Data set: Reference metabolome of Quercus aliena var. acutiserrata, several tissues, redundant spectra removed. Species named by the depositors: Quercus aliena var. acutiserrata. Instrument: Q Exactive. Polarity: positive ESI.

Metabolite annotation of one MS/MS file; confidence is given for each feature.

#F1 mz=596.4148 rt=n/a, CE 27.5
[55.0550: 28 C4H7+; 57.0343: 14 C3H5O+; 67.0549: 80 C5H7+; 69.0706: 29 C5H9+; 79.0548: 58 C6H7+; 81.0704: 100 C6H9+; 83.0498: 14 C5H7O+; 83.0860: 24 C6H11+; 91.0547: 50 C7H7+; 93.0703: 78 C7H9+; 95.0858: 43 C7H11+; 97.0651: 17 C6H9O+; 105.0702: 37 C8H9+; 107.0857: 48 C8H11+; 109.1014: 14 C8H13+; 117.0698: 14 C9H9+; 119.0856: 29 C9H11+; 121.1012: 31 C9H13+; 131.0854: 21 C10H11+; 133.1010: 30 C10H13+; 135.1165: 19 C10H15+; 147.1165: 15 C11H15+; 149.1324: 25 C11H17+; 159.1170: 17 C12H15+; 179.1426: 20 C12H19O+; 195.1376: 14 C12H19O2+; 269.1744: 71 C15H25O4+; 275.2009: 19 C18H27O2+; 277.2156: 18 C18H29O2+; 285.1695: 14 C15H25O5+; 349.2368: 18 C21H33O4+; 351.2527: 12 C21H35O4+; 449.2886: 22 C26H41O6+; 463.3048: 85 C27H43O6+; 543.3674: 27 C33H51O6+ (loss of 2 H2O + NH3); 561.3773: 30 C33H53O7+ (loss of H2O + NH3)]
Call: Ion C33H58NO8+, likely [M+NH4]+ of C33H54O8; structure open. Confidence 0.98.

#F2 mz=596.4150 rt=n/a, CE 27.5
[55.0550: 22 C4H7+; 57.0343: 15 C3H5O+; 67.0549: 82 C5H7+; 69.0706: 35 C5H9+; 79.0548: 51 C6H7+; 81.0704: 100 C6H9+; 83.0497: 11 C5H7O+; 83.0861: 20 C6H11+; 91.0547: 42 C7H7+; 93.0703: 71 C7H9+; 95.0495: 12 C6H7O+; 95.0859: 32 C7H11+; 97.0651: 23 C6H9O+; 105.0702: 29 C8H9+; 107.0858: 41 C8H11+; 109.1012: 9 C8H13+; 111.0806: 8 C7H11O+; 117.0701: 16 C9H9+; 119.0857: 18 C9H11+; 121.1013: 23 C9H13+; 131.0855: 22 C10H11+; 133.1011: 20 C10H13+; 135.1169: 16 C10H15+; 145.1008: 10 C11H13+; 147.1163: 10 C11H15+; 149.0964: 9 C10H13O+; 149.1324: 30 C11H17+; 159.1167: 18 C12H15+; 177.1273: 8 C12H17O+; 195.1379: 16 C12H19O2+; 269.1744: 70 C15H25O4+; 275.2004: 30 C18H27O2+; 349.2371: 18 C21H33O4+; 449.2897: 23 C26H41O6+; 463.3048: 85 C27H43O6+; 543.3685: 23 C33H51O6+ (loss of 2 H2O + NH3)]
Call: Ion C33H58NO8+, likely [M+NH4]+ of C33H54O8; structure open. Confidence 0.98.

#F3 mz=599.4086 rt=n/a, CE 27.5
[67.0549: 8 C5H7+; 69.0342: 8 C4H5O+; 79.0548: 8 C6H7+; 81.0704: 12 C6H9+; 91.0547: 16 C7H7+; 93.0703: 22 C7H9+; 95.0496: 7 C6H7O+; 95.0859: 12 C7H11+; 105.0701: 22 C8H9+; 107.0857: 13 C8H11+; 119.0856: 26 C9H11+; 121.1012: 13 C9H13+; 123.0806: 11 C8H11O+; 131.0854: 10 C10H11+; 133.1011: 12 C10H13+; 135.0804: 11 C9H11O+; 137.0959: 13 C9H13O+; 143.0853: 9 C11H11+; 145.1011: 14 C11H13+; 147.0802: 22 C10H11O+; 151.0751: 11 C9H11O2+; 157.1010: 16 C12H13+; 159.1167: 10 C12H15+; 165.0909: 48 C10H13O2+; 169.1010: 8 C13H13+; 171.1168: 9 C13H15+; 181.1219: 7 C11H17O2+; 183.1168: 11 C14H15+; 185.1325: 7 C14H17+; 203.1428: 18 C14H19O+; 221.1533: 100 C14H21O2+; 247.1692: 16 C16H23O2+; 287.2000: 7 C19H27O2+; 391.2632: 9 C27H35O2+; 507.3469: 8 C33H47O4+ (loss of C7H8); 599.4086: 92 C40H55O4+ precursor]
Call: The ion is C40H55O4+. Confidence 0.96.

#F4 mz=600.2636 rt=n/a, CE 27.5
[129.0699: 3; 131.0855: 4 C10H11+; 159.0803: 9 C11H11O+; 187.0750: 7 C12H11O2+; 204.0780: 4; 249.1118: 100 C14H17O4+; 267.1223: 5 C14H19O5+]
Call: Ion C28H42NO13+, likely [M+NH4]+ of C28H38O13; structure open. Class: Lignan glycosides. Confidence 1.00.
Structure candidates for C28H38O13 [M+NH4]+, most likely first: 26% Lyoniresinol 9'-glucoside, COc1cc(C2c3c(cc(OC)c(O)c3OC)CC(CO)C2COC2OC(CO)C(O)C(O)C2O)cc(OC)c1O | 7% Lyoniresinol 9-glucoside, COc1cc(C2c3c(cc(OC)c(O)c3OC)CC(COC3OC(CO)C(O)C(O)C3O)C2CO)cc(OC)c1O | 67% none of these

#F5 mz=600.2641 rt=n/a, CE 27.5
[129.0697: 4 C10H9+; 131.0854: 6 C10H11+; 159.0803: 10 C11H11O+; 187.0751: 8 C12H11O2+; 189.0905: 4; 204.0776: 5; 249.1117: 100 C14H17O4+; 267.1224: 5 C14H19O5+]
Call: Ion C28H42NO13+, likely [M+NH4]+ of C28H38O13; structure open. Class: Lignan glycosides. Confidence 1.00.
Structure candidates for C28H38O13 [M+NH4]+, most likely first: 26% Lyoniresinol 9'-glucoside, COc1cc(C2c3c(cc(OC)c(O)c3OC)CC(CO)C2COC2OC(CO)C(O)C(O)C2O)cc(OC)c1O | 7% Lyoniresinol 9-glucoside, COc1cc(C2c3c(cc(OC)c(O)c3OC)CC(COC3OC(CO)C(O)C(O)C3O)C2CO)cc(OC)c1O | 67% none of these

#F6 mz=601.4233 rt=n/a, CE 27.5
[67.0549: 32 C5H7+; 69.0706: 29 C5H9+; 79.0548: 37 C6H7+; 81.0704: 45 C6H9+; 91.0546: 59 C7H7+; 93.0703: 86 C7H9+; 95.0496: 29 C6H7O+; 95.0859: 48 C7H11+; 105.0701: 100 C8H9+; 107.0858: 77 C8H11+; 109.1014: 37 C8H13+; 117.0700: 27 C9H9+; 119.0856: 97 C9H11+; 121.1012: 91 C9H13+; 131.0855: 49 C10H11+; 133.1011: 73 C10H13+; 135.1168: 23 C10H15+; 142.0776: 27 C11H10+•; 143.0855: 50 C11H11+; 145.1010: 81 C11H13+; 147.1166: 30 C11H15+; 149.0961: 28 C10H13O+; 157.1011: 68 C12H13+; 159.1167: 44 C12H15+; 167.1064: 77 C10H15O2+; 169.1010: 33 C13H13+; 171.1166: 38 C13H15+; 173.1323: 30 C13H17+; 183.1167: 30 C14H15+; 195.1167: 26 C15H15+; 197.1323: 29 C15H17+; 209.1325: 29 C16H17+; 211.1476: 24 C16H19+; 221.1536: 26 C14H21O2+; 233.1531: 33 C15H21O2+; 601.4214: 24 C40H57O4+ precursor]
Call: The ion is C40H57O4+. Class: Prenol lipids. Confidence 0.99.

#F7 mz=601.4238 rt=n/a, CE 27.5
[55.0550: 10 C4H7+; 57.0706: 10 C4H9+; 67.0548: 17 C5H7+; 79.0548: 15 C6H7+; 81.0703: 21 C6H9+; 91.0547: 24 C7H7+; 93.0702: 29 C7H9+; 95.0861: 22 C7H11+; 105.0701: 33 C8H9+; 107.0857: 21 C8H11+; 109.0652: 10 C7H9O+; 109.1012: 11 C8H13+; 117.0699: 13 C9H9+; 119.0856: 38 C9H11+; 121.1012: 18 C9H13+; 123.0805: 15 C8H11O+; 131.0853: 15 C10H11+; 133.1010: 24 C10H13+; 135.0807: 11 C9H11O+; 137.0956: 13 C9H13O+; 143.0852: 11 C11H11+; 145.1009: 22 C11H13+; 147.0803: 20 C10H11O+; 151.0750: 10 C9H11O2+; 157.1013: 19 C12H13+; 159.1166: 14 C12H15+; 165.0909: 41 C10H13O2+; 169.1008: 10 C13H13+; 171.1167: 10 C13H15+; 203.1425: 16 C14H19O+; 221.1532: 100 C14H21O2+; 271.1692: 15 C18H23O2+; 491.3519: 10 C33H47O3+; 521.3594: 14; 583.4154: 12 C40H55O3+ (loss of H2O); 601.4290: 51 C40H57O4+ precursor]
Call: The ion is C40H57O4+. Confidence 0.98.

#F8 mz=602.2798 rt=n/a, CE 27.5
[71.0498: 14 C4H7O+; 85.0290: 36 C4H5O2+; 95.0495: 9 C6H7O+; 105.0702: 18 C8H9+; 107.0494: 51 C7H7O+; 121.0652: 13 C8H9O+; 123.0442: 19 C7H7O2+; 129.0548: 11 C6H9O3+; 133.0648: 20 C9H9O+; 135.0805: 17 C9H11O+; 149.0598: 19 C9H9O2+; 151.0751: 16 C9H11O2+; 153.0182: 13 C7H5O4+; 161.0595: 25 C10H9O2+; 163.0751: 42 C10H11O2+; 167.0702: 100 C9H11O3+; 173.0594: 9 C11H9O2+; 177.0543: 14 C10H9O3+; 179.0701: 57 C10H11O3+; 181.0856: 54 C10H13O3+; 187.0748: 9 C12H11O2+; 193.0859: 41 C11H13O3+; 195.1012: 31 C11H15O3+; 207.0652: 17 C11H11O4+; 209.0805: 38 C11H13O4+; 211.0962: 52 C11H15O4+; 213.1115: 36 C11H17O4+; 221.0806: 19 C12H13O4+; 247.0968: 9 C14H15O4+; 287.0542: 9; 288.0581: 10; 289.1064: 13 C16H17O5+; 307.1172: 16 C16H19O6+; 325.1277: 27 C16H21O7+; 337.1271: 16; 355.1395: 11 C17H23O8+]
Call: Ion C28H44NO13+, likely [M+NH4]+ of C28H40O13; structure open. Confidence 0.99.
